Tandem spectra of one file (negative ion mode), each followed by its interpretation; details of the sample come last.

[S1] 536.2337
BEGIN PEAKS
(112.9851,0.055)
(125.0347,0.043) "C5H5N2O2-"
(127.0505,0.040) "C5H7N2O2-"
(130.0615,0.044) "C4H8N3O2-"
(196.1084,0.053) "C9H14N3O2-"
(201.0658,0.098) "C11H9N2O2-"
(214.1188,0.056) "C9H16N3O3-"
(221.1525,0.052)
(222.1236,0.137) "C11H16N3O2-"
(236.1039,0.125) "C11H14N3O3-"
(240.1340,0.458) "C11H18N3O3-"
(242.1138,0.041) "C10H16N3O4-"
(293.1749,0.073)
(297.1554,0.057)
(354.1773,0.110)
(358.0969,0.053) "C12H16N5O8-"
(368.9745,0.055)
(460.2184,1.000) "C22H30N5O6- loss of C2H4O3"
(472.2177,0.075) "C23H30N5O6- loss of CH2O2 + H2O"
(490.1904,0.073) "C22H28N5O8- loss of C2H6O"
(490.2295,0.984) "C23H32N5O7- loss of CH2O2"
END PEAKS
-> Ion formula C24H34N5O9-; adduct and structure open. Likely class: Polypeptides. Estimated probability 1.00. Retention 101 s. Collision energy 35.

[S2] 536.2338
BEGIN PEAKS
(75.0154,0.099)
(77.0673,0.099)
(136.9523,0.098)
(156.0148,0.087)
(201.0658,0.126) "C11H9N2O2-"
(208.0747,0.092)
(214.1180,0.144) "C9H16N3O3-"
(220.1455,0.095) "C12H18N3O-"
(222.1237,0.167) "C11H16N3O2-"
(236.1036,0.311) "C11H14N3O3-"
(240.1341,0.366) "C11H18N3O3-"
(265.1459,0.238)
(293.1755,0.155)
(335.7692,0.094)
(369.4351,0.092)
(370.8680,0.091)
(393.9784,0.330)
(457.7749,0.087)
(457.8424,0.088)
(460.2180,0.979) "C22H30N5O6- loss of C2H4O3"
(490.2289,1.000) "C23H32N5O7- loss of CH2O2"
(490.2677,0.124)
END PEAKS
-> Ion formula C24H34N5O9-; adduct and structure open. Estimated probability 0.96. Retention 104 s. Collision energy 35.

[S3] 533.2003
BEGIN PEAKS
(82.0893,0.132)
(89.8647,0.128)
(112.9710,0.131)
(227.0295,0.147)
(235.0966,0.148) "C13H15O4-"
(264.0624,0.313)
(265.1452,0.211) "C15H21O4-"
(277.1843,0.131)
(279.0858,0.445) "C14H15O6-"
(297.1505,0.172) "C19H21O3-"
(378.9715,0.152)
(385.1640,0.288) "C22H25O6-"
(411.1785,0.151) "C24H27O6-"
(413.2496,0.186)
(427.1747,0.566) "C24H27O7-"
(455.1696,0.993) "C25H27O8- loss of C2H6O3"
(487.1951,1.000) "C26H31O9- loss of CH2O2"
(488.5915,0.143)
(500.1146,0.145)
END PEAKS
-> Ion formula C27H33O11-; adduct and structure open. Likely class: Steroids and steroid derivatives. Estimated probability 1.00. Retention 107 s. Collision energy 35.

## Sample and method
Organism or sample type: Homo sapiens
Acquired on: Obitrap ID-X Tribrid
Method: HILIC, negative ESI, metabolomics
Material: tibial bone
Time: 834 days post-mortem
Decomposition stage: Skeletonised
Clinical group: deceased body donor
Title: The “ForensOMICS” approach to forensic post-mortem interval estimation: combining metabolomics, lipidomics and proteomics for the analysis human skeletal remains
